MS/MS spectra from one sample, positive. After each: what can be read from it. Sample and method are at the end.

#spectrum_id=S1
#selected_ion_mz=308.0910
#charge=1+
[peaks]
    55.0550 = 203 (C4H7+)
    67.0548 = 535 (C5H7+)
    69.0705 = 183
    79.0545 = 96 (C6H7+)
    81.0703 = 955
    82.0735 = 79
    83.0858 = 106
    93.0701 = 187
    95.0859 = 999
    96.0890 = 99
    107.0855 = 63
    109.0082 = 48
    109.1014 = 406
    110.1047 = 54
    121.0236 = 67
    121.1012 = 93
    123.1167 = 271
    137.1325 = 66
    237.1070 = 285
Result: Precursor ion composition C18H14NO4+; no structure assigned. RT = 495 s

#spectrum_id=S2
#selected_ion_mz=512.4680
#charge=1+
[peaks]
    57.0706 = 92 (C4H9+)
    60.0814 = 122 (C3H10N+)
    67.0549 = 22
    70.0657 = 21
    71.0861 = 46 (C5H11+)
    81.0703 = 44 (C6H9+)
    85.0288 = 999 (C4H5O2+)
    86.0967 = 97 (C5H12N+)
    88.0759 = 23
    89.0599 = 41
    95.0860 = 48 (C7H11+)
    125.0001 = 26
    184.0732 = 281
    256.2632 = 102 (C16H34NO+)
    283.2621 = 128 (C18H35O2+)
    453.3958 = 25
    471.2360 = 49
Result: CAR 24:0, C31H61NO4, [M+H]+; acylcarnitine by its class-specific fragments. RT = 508 s

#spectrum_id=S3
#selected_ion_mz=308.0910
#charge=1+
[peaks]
    55.0549 = 573 (C4H7+)
    57.0707 = 512
    58.0657 = 86
    67.0547 = 569 (C5H7+)
    69.0704 = 806
    71.0859 = 259
    79.0547 = 173 (C6H7+)
    81.0703 = 941
    83.0860 = 578
    91.0549 = 108 (C7H7+)
    93.0703 = 394
    95.0859 = 999
    96.0887 = 90
    97.1016 = 464
    105.0700 = 123 (C8H9+)
    107.0855 = 158
    109.1013 = 449
    119.0856 = 101
    121.1012 = 150
    123.1173 = 146
    133.1013 = 129
    135.1170 = 129
    137.1322 = 181
    149.1323 = 74
    223.2234 = 81
    241.1124 = 79
    273.2565 = 363
    291.2677 = 490
Result: Precursor ion composition C18H14NO4+; no structure assigned. RT = 502 s

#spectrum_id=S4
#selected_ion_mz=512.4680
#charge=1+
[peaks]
    55.0550 = 38
    57.0705 = 53 (C4H9+)
    60.0815 = 51 (C3H10N+)
    69.0705 = 40
    71.0857 = 47 (C5H11+)
    81.0703 = 39
    85.0288 = 999 (C4H5O2+)
    86.0967 = 150 (C5H12N+)
    88.0761 = 38
    89.0599 = 65
    95.0857 = 42 (C7H11+)
    159.9100 = 36
    184.0729 = 291
    189.7941 = 33
    256.2631 = 193 (C16H34NO+)
    283.2624 = 121 (C18H35O2+)
    488.1551 = 34
Result: Composition C31H62NO4+; not identified further. Class: Fatty Acyls. RT = 510 s

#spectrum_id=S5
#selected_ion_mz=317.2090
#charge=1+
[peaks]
    55.0550 = 259 (C4H7+)
    67.0548 = 359 (C5H7+)
    69.0705 = 221 (C5H9+)
    79.0546 = 216 (C6H7+)
    81.0703 = 477 (C6H9+)
    91.0546 = 999 (C7H7+)
    93.0703 = 278 (C7H9+)
    95.0858 = 270 (C7H11+)
    105.0701 = 662 (C8H9+)
    107.0854 = 193 (C8H11+)
    117.0699 = 352 (C9H9+)
    119.0856 = 396 (C9H11+ (C11H18O3 lost))
    129.0698 = 165 (C10H9+ (C10H20O3 lost))
    131.0855 = 451 (C10H11+ (C10H18O3 lost))
    133.1013 = 296 (C10H13+ (C10H16O3 lost))
    141.0696 = 236 (C11H9+ (C9H20O3 lost))
    145.1009 = 357 (C11H13+ (C9H16O3 lost))
    147.1165 = 187 (C11H15+ (C9H14O3 lost))
    157.1003 = 149 (C12H13+ (C8H16O3 lost))
    159.1164 = 146 (C12H15+ (C8H14O3 lost))
    169.1012 = 185 (C13H13+ (C7H16O3 lost))
    173.1324 = 159 (C13H17+ (C7H12O3 lost))
    175.1474 = 172 (C13H19+ (C7H10O3 lost))
    183.1165 = 345 (C14H15+ (C6H14O3 lost))
    197.1318 = 161 (C15H17+ (C5H12O3 lost))
    243.2097 = 169 (C18H27+ (C2H2O3 lost))
    267.2108 = 394
    285.2214 = 534
Result: Tentative composition C20H29O3+. RT = 473 s

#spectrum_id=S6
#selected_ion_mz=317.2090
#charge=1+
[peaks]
    55.0549 = 152 (C4H7+)
    57.0706 = 141 (C4H9+)
    67.0548 = 411 (C5H7+)
    69.0704 = 334 (C5H9+)
    79.0547 = 295 (C6H7+)
    81.0702 = 465 (C6H9+)
    91.0546 = 999 (C7H7+)
    93.0700 = 340 (C7H9+)
    95.0862 = 248 (C7H11+)
    105.0700 = 761 (C8H9+)
    107.0856 = 112 (C8H11+)
    109.1007 = 121 (C8H13+)
    117.0698 = 281 (C9H9+)
    119.0852 = 415 (C9H11+ (C11H18O3 lost))
    121.1017 = 104 (C9H13+ (C11H16O3 lost))
    129.0695 = 112 (C10H9+ (C10H20O3 lost))
    131.0854 = 346 (C10H11+ (C10H18O3 lost))
    135.0803 = 129 (C9H11O+ (C11H18O2 lost))
    141.0701 = 119 (C11H9+ (C9H20O3 lost))
    145.1013 = 424 (C11H13+ (C9H16O3 lost))
    147.0799 = 107 (C10H11O+ (C10H18O2 lost))
    169.1009 = 302 (C13H13+ (C7H16O3 lost))
    175.1481 = 117 (C13H19+ (C7H10O3 lost))
    183.1163 = 324 (C14H15+ (C6H14O3 lost))
    201.1268 = 160 (C14H17O+ (C6H12O2 lost))
    267.2103 = 133
    285.2194 = 390
    317.2112 = 186 (C20H29O3+ (precursor))
Result: Tentative composition C20H29O3+. RT = 474 s

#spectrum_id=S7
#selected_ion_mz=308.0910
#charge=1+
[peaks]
    55.0550 = 160 (C4H7+)
    57.0705 = 85
    67.0548 = 596 (C5H7+)
    68.0581 = 76
    69.0704 = 156
    79.0547 = 114 (C6H7+)
    81.0703 = 999
    82.0737 = 163
    83.0859 = 100
    93.0702 = 115
    95.0858 = 939
    96.0892 = 215
    97.0649 = 39
    97.1014 = 48
    107.0858 = 71
    109.1013 = 465
    110.1047 = 109
    121.0238 = 40
    121.1011 = 76
    123.1168 = 204
    124.1202 = 70
    135.1166 = 58
    137.1323 = 93
    138.1357 = 41
    151.1481 = 63
    237.1068 = 141
    266.2561 = 39
    290.2554 = 52
Result: Precursor ion composition C18H14NO4+; no structure assigned. RT = 491 s

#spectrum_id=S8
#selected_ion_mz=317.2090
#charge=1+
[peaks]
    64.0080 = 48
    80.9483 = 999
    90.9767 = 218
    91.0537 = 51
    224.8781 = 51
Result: No annotation. RT = 609 s

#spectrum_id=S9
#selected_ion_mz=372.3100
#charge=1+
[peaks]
    55.0544 = 24
    57.0700 = 112 (C4H9+)
    57.9349 = 43
    69.0697 = 27
    71.0854 = 64 (C5H11+)
    73.0282 = 21
    81.0695 = 31
    83.0861 = 33
    85.1015 = 36
    95.0857 = 41 (C7H11+)
    97.1006 = 22
    124.0870 = 38
    184.0725 = 20
    283.2628 = 999 (C18H35O2+ (C3H7NO2 lost))
    325.8870 = 21
    356.2117 = 83
Result: Composition C21H42NO4+; not identified further. RT = 727 s

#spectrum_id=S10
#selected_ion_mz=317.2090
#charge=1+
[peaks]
    55.0550 = 207 (C4H7+)
    57.0705 = 160 (C4H9+)
    67.0548 = 823 (C5H7+)
    69.0705 = 180 (C5H9+)
    73.0557 = 99
    79.0547 = 607 (C6H7+)
    81.0704 = 955 (C6H9+)
    91.0547 = 656 (C7H7+)
    93.0703 = 999 (C7H9+)
    95.0859 = 706 (C7H11+)
    105.0699 = 316 (C8H9+)
    107.0859 = 238 (C8H11+)
    109.1015 = 525 (C8H13+)
    119.0855 = 607 (C9H11+ (C11H18O3 lost))
    121.1011 = 818 (C9H13+ (C11H16O3 lost))
    131.0853 = 480 (C10H11+ (C10H18O3 lost))
    133.1016 = 502 (C10H13+ (C10H16O3 lost))
    135.1168 = 580 (C10H15+ (C10H14O3 lost))
    147.1170 = 245 (C11H15+ (C9H14O3 lost))
    149.0957 = 125 (C10H13O+ (C10H16O2 lost))
    149.1324 = 248 (C11H17+ (C9H12O3 lost))
    159.1167 = 166 (C12H15+ (C8H14O3 lost))
    161.1320 = 219 (C12H17+ (C8H12O3 lost))
    187.1487 = 173 (C14H19+ (C6H10O3 lost))
    201.1269 = 117 (C14H17O+ (C6H12O2 lost))
    221.1557 = 150 (C14H21O2+ (C6H8O lost))
    253.8616 = 146
    285.2208 = 264
Result: Tentative composition C20H29O3+. RT = 521 s

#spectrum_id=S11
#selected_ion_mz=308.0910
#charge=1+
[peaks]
    55.0550 = 155 (C4H7+)
    57.0705 = 83
    67.0548 = 540 (C5H7+)
    68.0582 = 82
    69.0704 = 163
    71.0861 = 38
    79.0548 = 90 (C6H7+)
    81.0704 = 999
    82.0737 = 201
    83.0860 = 104
    93.0703 = 112
    95.0859 = 932
    96.0892 = 246
    97.0652 = 36
    97.1015 = 43
    107.0857 = 74
    109.1014 = 471
    110.1048 = 125
    121.1013 = 77
    123.1168 = 168
    124.1203 = 81
    137.1323 = 107
    138.1360 = 44
    151.1479 = 64
    152.1512 = 34
    237.1072 = 159
    266.2554 = 62
    290.2552 = 42
Result: Level 4: C18H14NO4+. RT = 490 s

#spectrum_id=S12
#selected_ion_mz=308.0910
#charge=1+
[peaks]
    55.0550 = 376 (C4H7+)
    57.0706 = 999
    67.0547 = 644 (C5H7+)
    69.0705 = 461
    70.0187 = 814
    71.0862 = 383
    81.0703 = 946
    83.0862 = 338
    95.0857 = 958
    97.1013 = 213
    105.0699 = 353 (C8H9+)
    109.1014 = 331
    114.0905 = 184
    119.0854 = 251
    123.1167 = 237
    177.2057 = 186
    203.2135 = 203
    237.1073 = 321
    271.8366 = 201
Result: Level 4: C18H14NO4+. RT = 519 s

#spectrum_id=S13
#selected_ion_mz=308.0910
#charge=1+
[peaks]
    55.0549 = 230 (C4H7+)
    57.0706 = 133
    67.0548 = 524 (C5H7+)
    68.0582 = 106
    69.0703 = 204
    70.0214 = 99
    79.0548 = 113 (C6H7+)
    81.0703 = 999
    82.0736 = 220
    83.0859 = 109
    93.0702 = 115
    95.0858 = 980
    96.0892 = 230
    97.0655 = 34
    107.0859 = 44
    109.1013 = 484
    110.1049 = 142
    121.0237 = 113
    121.1014 = 105
    123.1169 = 140
    124.1205 = 76
    135.1167 = 38
    137.1324 = 124
    151.1483 = 83
    159.0392 = 100
    235.0910 = 47
    237.1069 = 379
    290.2573 = 37
Result: Level 4: C18H14NO4+. RT = 489 s

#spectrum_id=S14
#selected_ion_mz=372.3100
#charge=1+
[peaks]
    55.0551 = 57 (C4H7+)
    57.0706 = 223 (C4H9+)
    60.0451 = 471 (C2H6NO+)
    67.0549 = 76 (C5H7+)
    69.0704 = 82 (C5H9+)
    71.0862 = 52 (C5H11+)
    73.0288 = 59 (C3H5O2+)
    79.0548 = 48 (C6H7+)
    81.0704 = 123 (C6H9+)
    83.0858 = 58 (C6H11+)
    85.1016 = 37
    86.0968 = 149 (C5H12N+)
    88.0397 = 86 (C3H6NO2+)
    88.0762 = 42 (C4H10NO+)
    93.0700 = 64 (C7H9+)
    95.0858 = 159 (C7H11+)
    106.0501 = 999 (C3H8NO3+)
    107.0853 = 42 (C8H11+)
    109.1018 = 48 (C8H13+)
    124.9995 = 53
    171.1740 = 31
    184.0735 = 129
    229.0745 = 55
    280.2348 = 66
    283.2623 = 440 (C18H35O2+ (C3H7NO2 lost))
    331.2232 = 859
    344.1766 = 53
    356.2121 = 212
Result: Composition C21H42NO4+; not identified further. RT = 476 s

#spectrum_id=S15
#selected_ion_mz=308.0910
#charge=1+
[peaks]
    53.0527 = 100
    55.0550 = 216 (C4H7+)
    57.0706 = 999
    67.0548 = 749 (C5H7+)
    69.0704 = 210
    71.0862 = 277
    79.0546 = 203 (C6H7+)
    81.0703 = 658
    83.0858 = 459
    93.0701 = 502
    95.0858 = 524
    97.1013 = 172
    107.0857 = 239
    109.1012 = 178
    110.1051 = 120
    121.1017 = 129
    121.9918 = 116
    123.1169 = 187
    135.1169 = 279
    220.9055 = 200
Result: The ion is best explained as C18H14NO4+. RT = 484 s

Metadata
Mass spectrometer: Q Exactive
Method: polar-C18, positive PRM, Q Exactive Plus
Run type: blank
Project: Massive UTEP BB Pos PRM 04192019
